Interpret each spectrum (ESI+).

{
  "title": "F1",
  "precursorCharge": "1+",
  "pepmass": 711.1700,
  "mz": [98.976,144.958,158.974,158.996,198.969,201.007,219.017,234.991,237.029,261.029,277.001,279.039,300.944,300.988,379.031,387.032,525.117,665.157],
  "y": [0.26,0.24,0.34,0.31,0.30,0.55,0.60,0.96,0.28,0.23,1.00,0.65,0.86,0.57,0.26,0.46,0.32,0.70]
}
No annotation. Observed at 4.8 min. Collision energy 40.

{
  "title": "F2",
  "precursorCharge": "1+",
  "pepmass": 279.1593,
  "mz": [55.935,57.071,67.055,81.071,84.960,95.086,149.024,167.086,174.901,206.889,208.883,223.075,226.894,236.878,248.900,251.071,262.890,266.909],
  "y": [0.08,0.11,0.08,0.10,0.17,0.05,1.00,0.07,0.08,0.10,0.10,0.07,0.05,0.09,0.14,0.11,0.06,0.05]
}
Composition C16H23O4+; not identified further. Observed at 4.2 min. Collision energy 40.
Ranked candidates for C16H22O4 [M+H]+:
Dibutyl phthalate, CCCCOC(=O)c1ccccc1C(=O)OCCCC (0.30)
Diisobutyl phthalate, CC(C)COC(=O)c1ccccc1C(=O)OCC(C)C (0.04)
other (0.66)

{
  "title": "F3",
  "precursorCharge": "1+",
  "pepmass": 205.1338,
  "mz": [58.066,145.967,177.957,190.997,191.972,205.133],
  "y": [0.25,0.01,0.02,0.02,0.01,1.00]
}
C12H17N2O+; most likely C12H16N2O as [M+H]+. No structure assigned. Observed at 4.6 min. Collision energy 40.
Ranked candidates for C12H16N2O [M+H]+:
N-Methylcytisine, CN1CC2CC(C1)c1cccc(=O)n1C2 (0.49)
other (0.51)

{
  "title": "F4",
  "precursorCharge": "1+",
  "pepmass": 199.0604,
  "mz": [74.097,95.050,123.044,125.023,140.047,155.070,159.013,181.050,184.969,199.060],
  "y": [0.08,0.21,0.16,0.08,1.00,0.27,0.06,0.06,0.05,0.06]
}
Neutral formula C9H10O5 ([M+H]+); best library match Syringic acid, SMILES COc1cc(C(=O)O)cc(OC)c1O. Observed at 4.6 min. Collision energy 40.

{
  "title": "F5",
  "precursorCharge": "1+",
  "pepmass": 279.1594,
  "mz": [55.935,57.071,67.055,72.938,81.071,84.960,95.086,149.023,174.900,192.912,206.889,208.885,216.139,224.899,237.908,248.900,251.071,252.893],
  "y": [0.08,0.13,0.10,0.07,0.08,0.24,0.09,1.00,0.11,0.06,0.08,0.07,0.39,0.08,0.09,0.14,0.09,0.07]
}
Composition C16H23O4+; not identified further. Likely class: Benzene and substituted derivatives. Observed at 4.4 min. Collision energy 40.
Ranked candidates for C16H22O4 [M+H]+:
Dibutyl phthalate, CCCCOC(=O)c1ccccc1C(=O)OCCCC (0.26)
Diisobutyl phthalate, CC(C)COC(=O)c1ccccc1C(=O)OCC(C)C (0.05)
2-Methyl butyl propyl phthalate, CCCOC(=O)c1ccccc1C(=O)OCC(C)CC (0.04)
Octyl hydrogen phthalate, CCCCCCCCOC(=O)c1ccccc1C(=O)O (0.03)
other (0.62)

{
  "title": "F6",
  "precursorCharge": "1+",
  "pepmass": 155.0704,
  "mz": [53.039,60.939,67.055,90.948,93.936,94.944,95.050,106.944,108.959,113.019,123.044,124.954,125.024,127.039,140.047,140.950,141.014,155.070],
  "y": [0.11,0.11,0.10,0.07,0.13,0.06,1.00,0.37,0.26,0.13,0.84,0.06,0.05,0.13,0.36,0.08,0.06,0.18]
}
C8H11O3+; most likely C8H10O3 as [M+H]+. No structure assigned. Observed at 4.4 min. Collision energy 40.
Ranked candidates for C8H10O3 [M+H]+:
Syringol, COc1cccc(OC)c1O (0.12)
other (0.88)

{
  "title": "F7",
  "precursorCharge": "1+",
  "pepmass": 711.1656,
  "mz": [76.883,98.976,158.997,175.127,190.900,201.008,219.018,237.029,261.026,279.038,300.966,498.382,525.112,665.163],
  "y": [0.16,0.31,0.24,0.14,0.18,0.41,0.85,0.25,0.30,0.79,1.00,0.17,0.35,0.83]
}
Unknown. Observed at 4.8 min. Collision energy 40.

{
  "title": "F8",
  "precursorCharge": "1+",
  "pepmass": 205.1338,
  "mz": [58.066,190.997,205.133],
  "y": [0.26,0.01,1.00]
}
C12H17N2O+; most likely C12H16N2O as [M+H]+. No structure assigned. Observed at 4.2 min. Collision energy 40.
Ranked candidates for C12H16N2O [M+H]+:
N-Methylcytisine, CN1CC2CC(C1)c1cccc(=O)n1C2 (0.49)
other (0.51)

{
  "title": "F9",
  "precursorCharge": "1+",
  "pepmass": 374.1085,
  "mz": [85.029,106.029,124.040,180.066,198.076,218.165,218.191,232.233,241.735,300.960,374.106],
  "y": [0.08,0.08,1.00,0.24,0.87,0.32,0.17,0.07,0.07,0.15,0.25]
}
C15H20NO10+; most likely C15H19NO10 as [M+H]+. No structure assigned. Likely class: Organooxygen compounds. Observed at 4.1 min. Collision energy 40.
Ranked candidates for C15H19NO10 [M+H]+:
O=C(OCC(O)COC1OC(C(=O)O)C(O)C(O)C1O)c1cccnc1 (in silico) (0.15)
O=C(OCC(CO)OC1OC(C(=O)O)C(O)C(O)C1O)c1cccnc1 (in silico) (0.06)
other (0.79)

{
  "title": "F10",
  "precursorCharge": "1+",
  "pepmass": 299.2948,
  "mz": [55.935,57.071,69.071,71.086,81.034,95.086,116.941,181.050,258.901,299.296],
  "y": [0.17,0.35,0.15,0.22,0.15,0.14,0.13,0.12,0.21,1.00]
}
C19H39O2+; most likely C19H38O2 as [M+H]+. No structure assigned. Observed at 4.1 min. Collision energy 40.

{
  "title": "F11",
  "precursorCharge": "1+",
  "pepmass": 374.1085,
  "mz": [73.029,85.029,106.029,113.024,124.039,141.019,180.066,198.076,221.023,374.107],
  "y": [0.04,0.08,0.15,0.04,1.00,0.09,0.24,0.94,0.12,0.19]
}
Composition C15H20NO10+; not identified further. Observed at 4.5 min. Collision energy 40.

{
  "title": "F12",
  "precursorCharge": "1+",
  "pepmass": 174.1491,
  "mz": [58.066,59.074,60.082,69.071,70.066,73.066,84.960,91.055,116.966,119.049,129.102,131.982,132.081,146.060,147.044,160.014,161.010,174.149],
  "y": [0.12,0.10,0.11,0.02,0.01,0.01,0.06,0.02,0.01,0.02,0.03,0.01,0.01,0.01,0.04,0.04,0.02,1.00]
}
Composition C9H20NO2+; not identified further. Observed at 4.8 min. Collision energy 40.

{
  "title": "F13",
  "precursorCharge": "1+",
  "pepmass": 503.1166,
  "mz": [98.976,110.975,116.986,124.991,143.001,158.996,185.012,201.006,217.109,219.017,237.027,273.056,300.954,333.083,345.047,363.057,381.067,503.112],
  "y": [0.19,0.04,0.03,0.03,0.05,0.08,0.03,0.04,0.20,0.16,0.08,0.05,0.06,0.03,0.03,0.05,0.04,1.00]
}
No confident match or formula. Observed at 4.8 min. Collision energy 40.

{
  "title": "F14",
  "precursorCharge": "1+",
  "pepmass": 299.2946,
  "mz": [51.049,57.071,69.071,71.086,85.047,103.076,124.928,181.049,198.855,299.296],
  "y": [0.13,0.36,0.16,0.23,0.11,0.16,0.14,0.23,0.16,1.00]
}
Composition C19H39O2+; not identified further. Observed at 4.5 min. Collision energy 40.
Ranked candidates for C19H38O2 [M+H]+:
Methyl stearate, CCCCCCCCCCCCCCCCCC(=O)OC (0.44)
Isopropyl palmitate, CCCCCCCCCCCCCCCC(=O)OC(C)C (0.11)
pristanate, CC(C)CCCC(C)CCCC(C)CCCC(C)C(=O)O (0.08)
FA 19:0, CCCCCCCCCCCCCCCCCCC(=O)O (0.06)
other (0.31)

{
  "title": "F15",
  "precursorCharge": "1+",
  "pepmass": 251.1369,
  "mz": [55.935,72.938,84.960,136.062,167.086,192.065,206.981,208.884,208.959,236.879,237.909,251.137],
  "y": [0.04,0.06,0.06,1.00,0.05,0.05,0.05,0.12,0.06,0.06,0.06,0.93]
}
Composition C11H20N2NaO3+; not identified further. This ion alone may not settle the call. Observed at 4.2 min. Collision energy 40.

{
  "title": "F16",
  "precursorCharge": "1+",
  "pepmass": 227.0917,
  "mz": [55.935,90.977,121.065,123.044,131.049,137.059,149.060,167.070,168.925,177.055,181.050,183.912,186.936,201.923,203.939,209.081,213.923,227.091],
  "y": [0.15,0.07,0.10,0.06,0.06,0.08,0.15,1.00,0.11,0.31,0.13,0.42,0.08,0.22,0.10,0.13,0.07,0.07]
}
C11H15O5+; most likely C11H14O5 as [M+H]+. No structure assigned. Observed at 4.7 min. Collision energy 40.

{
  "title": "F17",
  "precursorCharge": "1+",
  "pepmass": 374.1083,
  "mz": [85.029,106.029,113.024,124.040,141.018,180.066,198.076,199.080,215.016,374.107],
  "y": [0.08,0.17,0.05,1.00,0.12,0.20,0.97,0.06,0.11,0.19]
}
C15H20NO10+; most likely C15H19NO10 as [M+H]+. No structure assigned. Observed at 4.6 min. Collision energy 40.
Ranked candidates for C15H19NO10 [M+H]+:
O=C(OCC(O)COC1OC(C(=O)O)C(O)C(O)C1O)c1cccnc1 (in silico) (0.15)
O=C(OCC(CO)OC1OC(C(=O)O)C(O)C(O)C1O)c1cccnc1 (in silico) (0.06)
other (0.79)

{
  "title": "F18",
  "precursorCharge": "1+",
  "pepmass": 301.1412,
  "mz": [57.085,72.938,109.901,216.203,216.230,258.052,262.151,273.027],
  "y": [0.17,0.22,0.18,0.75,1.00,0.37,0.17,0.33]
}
Unassigned. Observed at 4.2 min. Collision energy 40.

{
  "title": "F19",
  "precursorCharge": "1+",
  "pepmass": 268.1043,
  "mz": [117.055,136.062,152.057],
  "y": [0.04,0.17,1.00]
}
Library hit: 2'-Deoxyguanosine; C10H13N5O4; [M+H]+; N=c1nc(O)c2ncn(C3CC(O)C(CO)O3)c2[nH]1. Observed at 4.6 min. Collision energy 40.

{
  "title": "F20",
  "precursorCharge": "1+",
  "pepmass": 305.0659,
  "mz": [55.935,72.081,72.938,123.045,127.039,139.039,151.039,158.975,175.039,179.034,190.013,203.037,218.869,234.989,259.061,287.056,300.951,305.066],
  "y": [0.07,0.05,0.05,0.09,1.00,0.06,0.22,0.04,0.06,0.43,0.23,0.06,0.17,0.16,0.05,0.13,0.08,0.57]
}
C15H13O7+; most likely C15H12O7 as [M+H]+. No structure assigned. Observed at 4.7 min. Collision energy 40.

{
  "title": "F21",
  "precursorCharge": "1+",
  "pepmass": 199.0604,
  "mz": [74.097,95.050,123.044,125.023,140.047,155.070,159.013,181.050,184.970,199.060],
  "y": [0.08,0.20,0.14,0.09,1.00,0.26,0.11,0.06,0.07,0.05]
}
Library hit: Syringic acid; C9H10O5; [M+H]+; c1(OC)cc(C(=O)O)cc(OC)c1O. Observed at 4.1 min. Collision energy 40.

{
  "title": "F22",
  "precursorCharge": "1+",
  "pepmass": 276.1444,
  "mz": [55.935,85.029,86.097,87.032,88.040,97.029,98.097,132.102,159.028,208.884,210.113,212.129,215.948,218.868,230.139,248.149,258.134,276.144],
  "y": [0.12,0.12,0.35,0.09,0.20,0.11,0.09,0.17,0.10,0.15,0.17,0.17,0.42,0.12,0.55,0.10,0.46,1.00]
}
Composition C12H22NO6+; not identified further. Likely class: Carboxylic acids and derivatives. Observed at 4.7 min. Collision energy 40.
Ranked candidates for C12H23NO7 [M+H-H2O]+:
CC(C)CC(NCC(=O)C(O)C(O)C(O)CO)C(=O)O (0.16)
other (0.84)

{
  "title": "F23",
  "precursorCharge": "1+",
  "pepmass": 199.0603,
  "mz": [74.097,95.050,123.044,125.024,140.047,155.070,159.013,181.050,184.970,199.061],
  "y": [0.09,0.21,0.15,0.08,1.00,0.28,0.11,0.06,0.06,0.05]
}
Neutral formula C9H10O5 ([M+H]+); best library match Syringic acid, SMILES COc1cc(C(=O)O)cc(OC)c1O. Observed at 4.3 min. Collision energy 40.

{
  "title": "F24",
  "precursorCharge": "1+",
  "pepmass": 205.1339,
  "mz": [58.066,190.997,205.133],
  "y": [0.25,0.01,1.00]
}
C12H17N2O+; most likely C12H16N2O as [M+H]+. No structure assigned. Observed at 4.4 min. Collision energy 40.
Ranked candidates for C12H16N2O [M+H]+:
N-Methylcytisine, CN1CC2CC(C1)c1cccc(=O)n1C2 (0.49)
other (0.51)

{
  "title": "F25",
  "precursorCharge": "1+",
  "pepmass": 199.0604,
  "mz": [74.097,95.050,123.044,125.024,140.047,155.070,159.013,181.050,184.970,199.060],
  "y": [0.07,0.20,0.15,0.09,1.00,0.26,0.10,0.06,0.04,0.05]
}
Syringic acid, C9H10O5, [M+H]+, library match (level 2). SMILES OC(=O)c1cc(OC)c(O)c(OC)c1. Observed at 4.4 min. Collision energy 40.

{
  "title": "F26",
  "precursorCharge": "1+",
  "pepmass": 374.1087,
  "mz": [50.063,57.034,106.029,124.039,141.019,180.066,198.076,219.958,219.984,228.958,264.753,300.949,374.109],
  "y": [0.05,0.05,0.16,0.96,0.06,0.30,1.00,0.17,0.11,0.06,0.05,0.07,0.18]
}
C15H20NO10+; most likely C15H19NO10 as [M+H]+. No structure assigned. Observed at 4.3 min. Collision energy 40.
Ranked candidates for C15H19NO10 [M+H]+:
O=C(OCC(O)COC1OC(C(=O)O)C(O)C(O)C1O)c1cccnc1 (in silico) (0.15)
O=C(OCC(CO)OC1OC(C(=O)O)C(O)C(O)C1O)c1cccnc1 (in silico) (0.06)
other (0.79)

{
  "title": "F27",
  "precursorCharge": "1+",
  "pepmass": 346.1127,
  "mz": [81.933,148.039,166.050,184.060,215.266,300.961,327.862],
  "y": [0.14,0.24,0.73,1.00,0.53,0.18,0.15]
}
C14H20NO9+; most likely C14H19NO9 as [M+H]+. No structure assigned. Observed at 4.4 min. Collision energy 40.

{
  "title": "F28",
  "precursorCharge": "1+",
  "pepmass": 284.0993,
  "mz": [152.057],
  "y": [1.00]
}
C10H14N5O5+; most likely C10H13N5O5 as [M+H]+. No structure assigned. Observed at 4.2 min. Collision energy 40.
Ranked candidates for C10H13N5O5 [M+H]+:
Guanosine, Nc1nc2c(ncn2C2OC(CO)C(O)C2O)c(=O)[nH]1 (0.37)
other (0.63)

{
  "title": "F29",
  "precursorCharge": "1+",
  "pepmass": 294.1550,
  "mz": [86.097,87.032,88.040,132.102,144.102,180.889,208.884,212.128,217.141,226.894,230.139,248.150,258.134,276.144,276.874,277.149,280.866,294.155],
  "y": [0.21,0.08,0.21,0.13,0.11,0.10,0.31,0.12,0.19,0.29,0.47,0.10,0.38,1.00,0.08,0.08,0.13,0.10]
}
Composition C12H24NO7+; not identified further. Observed at 4.3 min. Collision energy 40.

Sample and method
Sample origin: Triticum aestivum
Acquired on: Thermo Q Exactive HF-X Orbitrap
Sample metadata: strain: Zhoumai 22; extract: 80% methanol; material: grain; method: positive polarity, C18; cultivar: ZM22; chromatography: Reversed phase; Thermo Hypersil GOLD C18 (100 x 2.1mm, 1.9um)
Project: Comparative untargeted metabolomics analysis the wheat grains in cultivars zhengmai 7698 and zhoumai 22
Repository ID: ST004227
